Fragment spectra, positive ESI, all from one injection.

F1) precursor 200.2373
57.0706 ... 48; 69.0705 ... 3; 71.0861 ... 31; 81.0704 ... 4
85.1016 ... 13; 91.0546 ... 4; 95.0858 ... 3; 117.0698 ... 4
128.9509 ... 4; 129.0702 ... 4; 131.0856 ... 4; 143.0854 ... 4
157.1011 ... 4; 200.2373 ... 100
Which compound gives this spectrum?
Ion formula C13H30N+; adduct and structure open. Confidence 0.99. Eluted at 2.7 min.
Peak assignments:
57.0706: C4H9+ loss of C9H21N
69.0705: C5H9+ loss of C8H21N
71.0861: C5H11+ loss of C8H19N
85.1016: C6H13+ loss of C7H17N
200.2373: precursor

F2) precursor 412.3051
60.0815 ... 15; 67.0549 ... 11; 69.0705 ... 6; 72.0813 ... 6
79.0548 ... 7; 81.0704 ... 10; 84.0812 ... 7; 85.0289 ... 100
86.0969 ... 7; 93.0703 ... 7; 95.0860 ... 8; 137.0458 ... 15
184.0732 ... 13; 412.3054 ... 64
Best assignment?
CAR 16:2;O, C23H41NO5, [M+H]+; acylcarnitine by its class-specific fragments. Only the carbons, unsaturation and extra oxygens of the chain are known. Eluted at 2.7 min.
Peak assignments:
60.0815: C3H10N+
67.0549: C5H7+
69.0705: C5H9+
72.0813: C4H10N+
79.0548: C6H7+
81.0704: C6H9+
84.0812: C5H10N+
85.0289: C4H5O2+
86.0969: C5H12N+
93.0703: C7H9+
95.0860: C7H11+
412.3054: precursor

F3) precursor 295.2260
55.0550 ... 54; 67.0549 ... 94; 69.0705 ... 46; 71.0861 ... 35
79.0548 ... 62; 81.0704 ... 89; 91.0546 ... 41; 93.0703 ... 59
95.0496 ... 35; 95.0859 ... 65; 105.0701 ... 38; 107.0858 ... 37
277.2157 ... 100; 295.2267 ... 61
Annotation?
Ion formula C18H31O3+; adduct and structure open. Confidence 1.00. Eluted at 2.7 min.
Peak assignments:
55.0550: C4H7+
67.0549: C5H7+
69.0705: C5H9+
71.0861: C5H11+
79.0548: C6H7+
81.0704: C6H9+
91.0546: C7H7+
93.0703: C7H9+
95.0496: C6H7O+
95.0859: C7H11+
105.0701: C8H9+ loss of C10H22O3
107.0858: C8H11+ loss of C10H20O3
277.2157: C18H29O2+ loss of H2O
295.2267: precursor

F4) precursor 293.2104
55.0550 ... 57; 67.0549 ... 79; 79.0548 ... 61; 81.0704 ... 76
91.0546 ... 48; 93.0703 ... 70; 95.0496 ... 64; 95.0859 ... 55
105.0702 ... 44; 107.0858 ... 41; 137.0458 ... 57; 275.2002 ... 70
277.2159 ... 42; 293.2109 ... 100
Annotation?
Ion formula C18H29O3+; adduct and structure open. Class: Fatty Acyls. Confidence 1.00. Eluted at 2.7 min.
Peak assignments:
55.0550: C4H7+
67.0549: C5H7+
79.0548: C6H7+
81.0704: C6H9+
91.0546: C7H7+
93.0703: C7H9+
95.0496: C6H7O+ loss of C12H22O2
95.0859: C7H11+ loss of C11H18O3
105.0702: C8H9+ loss of C10H20O3
107.0858: C8H11+ loss of C10H18O3
275.2002: C18H27O2+ loss of H2O
293.2109: precursor

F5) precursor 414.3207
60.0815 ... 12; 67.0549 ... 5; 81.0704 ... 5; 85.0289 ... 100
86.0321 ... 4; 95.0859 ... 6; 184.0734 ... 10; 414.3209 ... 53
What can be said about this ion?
acylcarnitine; CAR 16:1;O; C23H43NO5; [M+H]+. The places of the oxygens and of any double bond are not determined. Eluted at 2.7 min.
Peak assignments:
60.0815: C3H10N+
67.0549: C5H7+
81.0704: C6H9+
85.0289: C4H5O2+
95.0859: C7H11+
414.3209: precursor

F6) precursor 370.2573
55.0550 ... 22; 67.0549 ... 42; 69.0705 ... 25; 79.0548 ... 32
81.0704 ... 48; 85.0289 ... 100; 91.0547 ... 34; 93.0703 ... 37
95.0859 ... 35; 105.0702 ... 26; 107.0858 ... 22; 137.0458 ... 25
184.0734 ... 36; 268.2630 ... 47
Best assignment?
acylcarnitine; CAR 13:2;O; C20H35NO5; [M+H]+. Only the carbons, unsaturation and extra oxygens of the chain are known. Eluted at 2.7 min.
Peak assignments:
55.0550: C4H7+
67.0549: C5H7+
69.0705: C5H9+
79.0548: C6H7+
81.0704: C6H9+
85.0289: C4H5O2+
91.0547: C7H7+
93.0703: C7H9+
95.0859: C7H11+
105.0702: C8H9+
107.0858: C8H11+
137.0458: C4H9O5+
268.2630: C17H34NO+ loss of C3H2O4

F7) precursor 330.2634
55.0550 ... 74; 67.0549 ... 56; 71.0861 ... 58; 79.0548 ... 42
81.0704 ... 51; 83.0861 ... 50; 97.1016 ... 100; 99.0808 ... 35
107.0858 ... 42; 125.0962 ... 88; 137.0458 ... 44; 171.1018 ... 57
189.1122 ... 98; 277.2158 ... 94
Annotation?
Likely formula C18H32O4 ([M+NH4]+, ion C18H36NO4+). Class: Fatty Acyls. Confidence 0.96. Eluted at 2.7 min.
Peak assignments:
55.0550: C4H7+
67.0549: C5H7+
71.0861: C5H11+
79.0548: C6H7+
81.0704: C6H9+
83.0861: C6H11+
97.1016: C7H13+
99.0808: C6H11O+
107.0858: C8H11+
125.0962: C8H13O+
171.1018: C9H15O3+ loss of C9H21NO
189.1122: C9H17O4+ loss of C9H19N
277.2158: C18H29O2+ loss of 2 H2O + NH3

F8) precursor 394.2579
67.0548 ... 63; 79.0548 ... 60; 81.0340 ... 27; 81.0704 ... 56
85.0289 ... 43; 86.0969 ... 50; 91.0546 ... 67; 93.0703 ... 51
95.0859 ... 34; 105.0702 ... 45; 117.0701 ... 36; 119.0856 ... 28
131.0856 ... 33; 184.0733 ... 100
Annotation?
[M+H]+ of CAR 15:4;O, C22H35NO5 (rule-based lipid annotation). Eluted at 2.7 min.
Peak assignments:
67.0548: C5H7+
79.0548: C6H7+
81.0340: C5H5O+
81.0704: C6H9+
85.0289: C4H5O2+
86.0969: C5H12N+
91.0546: C7H7+
93.0703: C7H9+
95.0859: C7H11+
105.0702: C8H9+
117.0701: C9H9+
119.0856: C9H11+
131.0856: C10H11+

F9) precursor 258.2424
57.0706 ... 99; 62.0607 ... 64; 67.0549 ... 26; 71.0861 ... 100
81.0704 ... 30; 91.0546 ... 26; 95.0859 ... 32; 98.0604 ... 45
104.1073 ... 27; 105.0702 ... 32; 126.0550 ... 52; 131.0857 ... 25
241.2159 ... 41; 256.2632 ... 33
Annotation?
Level 3: NAE 13:0 | C15H31NO2 | [M+H]+. Eluted at 2.7 min.
Peak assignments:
57.0706: C4H9+
62.0607: C2H8NO+ loss of C13H24O
67.0549: C5H7+ loss of C10H25NO2
71.0861: C5H11+ loss of C10H21NO2
81.0704: C6H9+ loss of C9H23NO2
91.0546: C7H7+ loss of C8H25NO2
95.0859: C7H11+ loss of C8H21NO2
98.0604: C5H8NO+ loss of C10H24O
105.0702: C8H9+ loss of C7H23NO2
241.2159: C15H29O2+ loss of NH3

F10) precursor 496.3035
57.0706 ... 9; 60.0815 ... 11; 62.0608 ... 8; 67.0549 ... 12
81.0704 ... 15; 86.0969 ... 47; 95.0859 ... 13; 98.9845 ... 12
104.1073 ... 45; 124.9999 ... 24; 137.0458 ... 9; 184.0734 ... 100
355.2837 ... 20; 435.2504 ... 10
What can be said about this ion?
Ion formula C23H47NO8P+; adduct and structure open. Class: Glycerophospholipids. Confidence 0.93. Eluted at 2.7 min.
Peak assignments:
57.0706: C4H9+
60.0815: C3H10N+
62.0608: C2H8NO+
67.0549: C5H7+
81.0704: C6H9+
86.0969: C5H12N+
95.0859: C7H11+
98.9845: H4O4P+
104.1073: C5H14NO+
124.9999: C2H6O4P+
355.2837: C21H39O4+ loss of C2H8NO4P
435.2504: C21H40O7P+ loss of C2H7NO

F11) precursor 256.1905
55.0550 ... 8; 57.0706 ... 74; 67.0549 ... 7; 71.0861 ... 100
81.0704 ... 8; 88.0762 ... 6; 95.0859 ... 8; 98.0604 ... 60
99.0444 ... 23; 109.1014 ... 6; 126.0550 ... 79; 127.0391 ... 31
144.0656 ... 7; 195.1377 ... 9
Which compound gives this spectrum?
Ion formula C14H26NO3+; adduct and structure open. Confidence 1.00. Eluted at 2.7 min.
Peak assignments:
55.0550: C4H7+
57.0706: C4H9+ loss of C10H17NO3
67.0549: C5H7+ loss of C9H19NO3
71.0861: C5H11+ loss of C9H15NO3
81.0704: C6H9+ loss of C8H17NO3
88.0762: C4H10NO+ loss of C10H16O2
95.0859: C7H11+ loss of C7H15NO3
98.0604: C5H8NO+ loss of C9H18O2
99.0444: C5H7O2+ loss of C9H19NO
109.1014: C8H13+ loss of C6H13NO3
126.0550: C6H8NO2+ loss of C8H18O
127.0391: C6H7O3+ loss of C8H19N
144.0656: C6H10NO3+ loss of C8H16
195.1377: C12H19O2+ loss of C2H7NO

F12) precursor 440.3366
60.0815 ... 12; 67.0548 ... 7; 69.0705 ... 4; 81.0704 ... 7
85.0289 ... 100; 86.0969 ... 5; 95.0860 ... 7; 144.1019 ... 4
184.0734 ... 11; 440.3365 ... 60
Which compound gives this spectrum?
[M+H]+ of CAR 18:2;O, C25H45NO5 (rule-based lipid annotation). Eluted at 2.7 min.
Peak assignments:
60.0815: C3H10N+
67.0548: C5H7+
69.0705: C5H9+
81.0704: C6H9+
85.0289: C4H5O2+
86.0969: C5H12N+
95.0860: C7H11+
144.1019: C7H14NO2+
440.3365: precursor

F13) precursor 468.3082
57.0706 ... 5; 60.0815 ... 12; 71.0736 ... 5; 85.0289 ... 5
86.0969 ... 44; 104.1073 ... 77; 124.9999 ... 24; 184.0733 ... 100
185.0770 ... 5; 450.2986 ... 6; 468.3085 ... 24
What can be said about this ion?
Lipid: LPC 14:0 (C22H46NO7P, [M+H]+). Eluted at 2.7 min.
Peak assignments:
57.0706: C4H9+
60.0815: C3H10N+
85.0289: C4H5O2+
86.0969: C5H12N+
104.1073: C5H14NO+
124.9999: C2H6O4P+
450.2986: C22H45NO6P+ loss of H2O
468.3085: precursor

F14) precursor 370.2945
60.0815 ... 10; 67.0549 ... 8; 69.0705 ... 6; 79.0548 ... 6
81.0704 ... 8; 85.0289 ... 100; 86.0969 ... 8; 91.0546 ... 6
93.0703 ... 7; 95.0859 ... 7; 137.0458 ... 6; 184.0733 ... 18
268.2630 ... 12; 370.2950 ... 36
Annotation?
[M+H]+ of CAR 14:1, C21H39NO4 (rule-based lipid annotation). The chain is known only by its carbons and double bonds. Eluted at 2.8 min.
Peak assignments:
60.0815: C3H10N+
67.0549: C5H7+
69.0705: C5H9+
79.0548: C6H7+
81.0704: C6H9+
85.0289: C4H5O2+
86.0969: C5H12N+
91.0546: C7H7+
93.0703: C7H9+
95.0859: C7H11+
268.2630: C17H34NO+ loss of C4H6O3
370.2950: precursor

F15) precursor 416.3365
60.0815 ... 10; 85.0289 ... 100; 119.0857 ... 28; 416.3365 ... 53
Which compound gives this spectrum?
Fragments are those of a acylcarnitine. Mass fits CAR 16:0;O, C23H45NO5, as [M+H]+. The places of the oxygens and of any double bond are not determined. Eluted at 2.8 min.
Peak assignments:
60.0815: C3H10N+
85.0289: C4H5O2+
119.0857: C9H11+
416.3365: precursor

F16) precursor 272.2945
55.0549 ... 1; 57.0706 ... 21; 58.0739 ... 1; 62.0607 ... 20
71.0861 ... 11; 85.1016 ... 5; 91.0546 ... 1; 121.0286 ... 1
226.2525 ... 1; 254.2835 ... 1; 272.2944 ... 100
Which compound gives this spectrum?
Likely formula C17H37NO ([M+H]+, ion C17H38NO+). Confidence 0.99. Eluted at 2.8 min.
Chance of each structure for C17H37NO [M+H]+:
CCCCCCCCCCCCCC(C)NCCO (in silico) 12%
2-pentadecoxyethanamine, CCCCCCCCCCCCCCCOCCN 10%
other 78%
Peak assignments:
55.0549: C4H7+
57.0706: C4H9+
62.0607: C2H8NO+
71.0861: C5H11+
85.1016: C6H13+ loss of C11H25NO
226.2525: C15H32N+ loss of C2H6O
272.2944: precursor

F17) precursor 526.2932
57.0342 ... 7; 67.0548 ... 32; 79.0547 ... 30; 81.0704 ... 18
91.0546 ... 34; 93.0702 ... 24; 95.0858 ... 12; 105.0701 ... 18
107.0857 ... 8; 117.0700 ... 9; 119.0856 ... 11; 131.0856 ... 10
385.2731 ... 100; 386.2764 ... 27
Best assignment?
Fragments are those of a lysophosphatidylethanolamine. Mass fits LPE 22:6, C27H44NO7P, as [M+H]+. Eluted at 2.8 min.
Peak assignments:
57.0342: C3H5O+
67.0548: C5H7+
79.0547: C6H7+
81.0704: C6H9+
91.0546: C7H7+
93.0702: C7H9+
95.0858: C7H11+
105.0701: C8H9+
107.0857: C8H11+
117.0700: C9H9+
119.0856: C9H11+
131.0856: C10H11+

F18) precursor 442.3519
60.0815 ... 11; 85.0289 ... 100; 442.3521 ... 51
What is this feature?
CAR 18:1;O, C25H47NO5, [M+H]+; acylcarnitine by its class-specific fragments. Only the carbons, unsaturation and extra oxygens of the chain are known. Eluted at 2.8 min.
Peak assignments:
60.0815: C3H10N+
85.0289: C4H5O2+
442.3521: precursor

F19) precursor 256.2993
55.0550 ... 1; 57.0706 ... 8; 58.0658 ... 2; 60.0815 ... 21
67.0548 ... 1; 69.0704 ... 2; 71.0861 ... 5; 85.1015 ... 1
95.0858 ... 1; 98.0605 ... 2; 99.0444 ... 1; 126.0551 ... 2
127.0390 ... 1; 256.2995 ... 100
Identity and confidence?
Trimethyltetradecylammonium, CCCCCCCCCCCCCC[N+](C)(C)C or a close isomer (C17H38N, [M]+). Class: Organonitrogen compounds. Confidence 0.91. Eluted at 2.8 min.
Chance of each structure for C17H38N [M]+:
Trimethyltetradecylammonium, CCCCCCCCCCCCCC[N+](C)(C)C 91%
other 9%
Peak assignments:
55.0550: C4H7+
57.0706: C4H9+ loss of C13H29N
58.0658: C3H8N+ loss of C14H30
60.0815: C3H10N+ loss of C14H28
69.0704: C5H9+ loss of C12H29N
71.0861: C5H11+ loss of C12H27N
85.1015: C6H13+ loss of C11H25N
256.2995: precursor

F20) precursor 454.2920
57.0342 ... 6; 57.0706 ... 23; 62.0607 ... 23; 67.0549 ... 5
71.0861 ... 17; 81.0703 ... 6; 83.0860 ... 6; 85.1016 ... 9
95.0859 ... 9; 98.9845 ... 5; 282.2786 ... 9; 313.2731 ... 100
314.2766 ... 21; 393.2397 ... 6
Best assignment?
Lipid: LPE 16:0 (C21H44NO7P, [M+H]+). Branching and the place of the chain on the backbone are not determined. Eluted at 2.8 min.
Peak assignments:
57.0342: C3H5O+
57.0706: C4H9+
62.0607: C2H8NO+
67.0549: C5H7+
71.0861: C5H11+
81.0703: C6H9+
83.0860: C6H11+
85.1016: C6H13+
95.0859: C7H11+
98.9845: H4O4P+
282.2786: C18H36NO+ loss of C3H9O6P
393.2397: C19H38O6P+ loss of C2H7NO

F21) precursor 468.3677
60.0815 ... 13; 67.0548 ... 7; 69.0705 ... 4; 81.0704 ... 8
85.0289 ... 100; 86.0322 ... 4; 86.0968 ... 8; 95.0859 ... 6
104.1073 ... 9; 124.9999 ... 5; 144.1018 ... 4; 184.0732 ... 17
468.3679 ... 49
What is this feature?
Fragments are those of a acylcarnitine. Mass fits CAR 20:2;O, C27H49NO5, as [M+H]+. The places of the oxygens and of any double bond are not determined. Eluted at 2.8 min.
Peak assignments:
60.0815: C3H10N+
67.0548: C5H7+
69.0705: C5H9+
81.0704: C6H9+
85.0289: C4H5O2+
86.0968: C5H12N+
95.0859: C7H11+
104.1073: C5H14NO+
144.1018: C7H14NO2+
468.3679: precursor

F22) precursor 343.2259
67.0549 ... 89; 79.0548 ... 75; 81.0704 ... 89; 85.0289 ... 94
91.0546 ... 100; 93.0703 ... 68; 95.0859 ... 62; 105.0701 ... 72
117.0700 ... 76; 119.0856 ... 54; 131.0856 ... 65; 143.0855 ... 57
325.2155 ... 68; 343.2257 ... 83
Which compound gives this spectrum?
Formula only (level 4): ion C22H31O3+; adduct uncertain. Eluted at 2.8 min.
Peak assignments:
67.0549: C5H7+
79.0548: C6H7+
81.0704: C6H9+
85.0289: C4H5O2+
91.0546: C7H7+
93.0703: C7H9+
95.0859: C7H11+
105.0701: C8H9+
117.0700: C9H9+
119.0856: C9H11+
131.0856: C10H11+
143.0855: C11H11+
343.2257: precursor

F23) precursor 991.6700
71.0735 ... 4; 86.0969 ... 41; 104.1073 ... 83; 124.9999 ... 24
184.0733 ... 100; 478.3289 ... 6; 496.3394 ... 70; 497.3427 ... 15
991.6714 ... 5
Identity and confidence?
Ion formula C48H101N2O14P2+; adduct and structure open. Class: Glycerophospholipids. Confidence 0.98. Eluted at 2.8 min.
Peak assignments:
86.0969: C5H12N+
104.1073: C5H14NO+
124.9999: C2H6O4P+
478.3289: C24H49NO6P+
991.6714: precursor

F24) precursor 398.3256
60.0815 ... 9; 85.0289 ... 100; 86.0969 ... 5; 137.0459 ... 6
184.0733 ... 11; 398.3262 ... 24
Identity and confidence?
acylcarnitine; CAR 16:1; C23H43NO4; [M+H]+. Eluted at 2.9 min.
Peak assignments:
60.0815: C3H10N+
85.0289: C4H5O2+
86.0969: C5H12N+
398.3262: precursor

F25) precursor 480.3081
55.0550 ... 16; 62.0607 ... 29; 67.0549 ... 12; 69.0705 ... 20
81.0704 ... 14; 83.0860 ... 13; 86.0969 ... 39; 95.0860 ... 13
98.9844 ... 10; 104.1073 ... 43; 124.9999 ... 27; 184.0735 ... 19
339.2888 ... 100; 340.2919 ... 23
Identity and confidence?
Ion formula C23H47NO7P+; adduct and structure open. Class: Glycerophospholipids. Confidence 0.99. Eluted at 2.9 min.
Peak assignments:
55.0550: C4H7+
62.0607: C2H8NO+
67.0549: C5H7+
69.0705: C5H9+
81.0704: C6H9+
83.0860: C6H11+
86.0969: C5H12N+
95.0860: C7H11+
98.9844: H4O4P+
104.1073: C5H14NO+
124.9999: C2H6O4P+
339.2888: C21H39O3+ loss of C2H8NO4P

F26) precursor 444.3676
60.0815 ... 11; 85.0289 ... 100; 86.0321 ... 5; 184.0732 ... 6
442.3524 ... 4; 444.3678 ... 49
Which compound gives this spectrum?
Level 3: CAR 18:0;O | C25H49NO5 | [M+H]+. Eluted at 2.9 min.
Peak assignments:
60.0815: C3H10N+
85.0289: C4H5O2+
444.3678: precursor

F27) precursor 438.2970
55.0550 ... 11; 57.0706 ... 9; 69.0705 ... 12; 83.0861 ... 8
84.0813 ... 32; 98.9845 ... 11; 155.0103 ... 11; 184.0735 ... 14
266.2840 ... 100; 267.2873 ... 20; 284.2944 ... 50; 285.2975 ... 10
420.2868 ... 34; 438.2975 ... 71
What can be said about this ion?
[M+H]+ of C21H44NO6P. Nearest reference: LPE O-16:1; the fit is partial. Double-bond position and branching are not determined. (ether lysophosphatidylethanolamine). Eluted at 2.9 min.
Peak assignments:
83.0861: C6H11+
84.0813: C5H10N+
98.9845: H4O4P+
155.0103: C3H8O5P+
266.2840: C18H36N+ loss of C3H9O6P
284.2944: C18H38NO+ loss of C3H7O5P
420.2868: C21H43NO5P+ loss of H2O
438.2975: precursor

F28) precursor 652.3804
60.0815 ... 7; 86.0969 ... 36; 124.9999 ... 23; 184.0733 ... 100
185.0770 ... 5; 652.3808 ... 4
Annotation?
Tentative composition C31H59NO11P+. Eluted at 2.9 min.
Peak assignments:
60.0815: C3H10N+
86.0969: C5H12N+
124.9999: C2H6O4P+
652.3808: precursor

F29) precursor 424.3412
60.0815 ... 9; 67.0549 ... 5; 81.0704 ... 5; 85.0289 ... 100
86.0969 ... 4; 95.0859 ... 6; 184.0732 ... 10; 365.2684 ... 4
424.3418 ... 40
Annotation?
Ion formula C25H46NO4+; adduct and structure open. Class: Fatty Acyls. Confidence 0.99. Eluted at 2.9 min.
Peak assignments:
60.0815: C3H10N+
67.0549: C5H7+
81.0704: C6H9+
85.0289: C4H5O2+
86.0969: C5H12N+
95.0859: C7H11+
365.2684: C22H37O4+ loss of C3H9N
424.3418: precursor

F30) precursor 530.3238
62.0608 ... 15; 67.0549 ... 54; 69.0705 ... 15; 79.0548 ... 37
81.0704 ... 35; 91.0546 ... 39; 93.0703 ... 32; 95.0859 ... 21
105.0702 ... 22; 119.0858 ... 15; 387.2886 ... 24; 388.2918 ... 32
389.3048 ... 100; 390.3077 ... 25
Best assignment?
Ion formula C27H49NO7P+; adduct and structure open. Class: Glycerophospholipids. Confidence 1.00. Eluted at 2.9 min.
Peak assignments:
62.0608: C2H8NO+
67.0549: C5H7+
69.0705: C5H9+
79.0548: C6H7+
81.0704: C6H9+
91.0546: C7H7+
93.0703: C7H9+
95.0859: C7H11+
105.0702: C8H9+
119.0858: C9H11+
389.3048: C25H41O3+ loss of C2H8NO4P

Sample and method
Organism or sample type: Mus musculus
Instrument: Q Exactive
Study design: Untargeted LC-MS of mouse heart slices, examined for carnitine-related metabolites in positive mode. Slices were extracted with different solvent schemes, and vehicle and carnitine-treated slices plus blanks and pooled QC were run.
Sample: latitude and longitude as deposited: 35.19 N, 97.44 W; extract: methanol-water (1:1); material: heart slices; method: C8 column, positive mode, Q Exactive
Data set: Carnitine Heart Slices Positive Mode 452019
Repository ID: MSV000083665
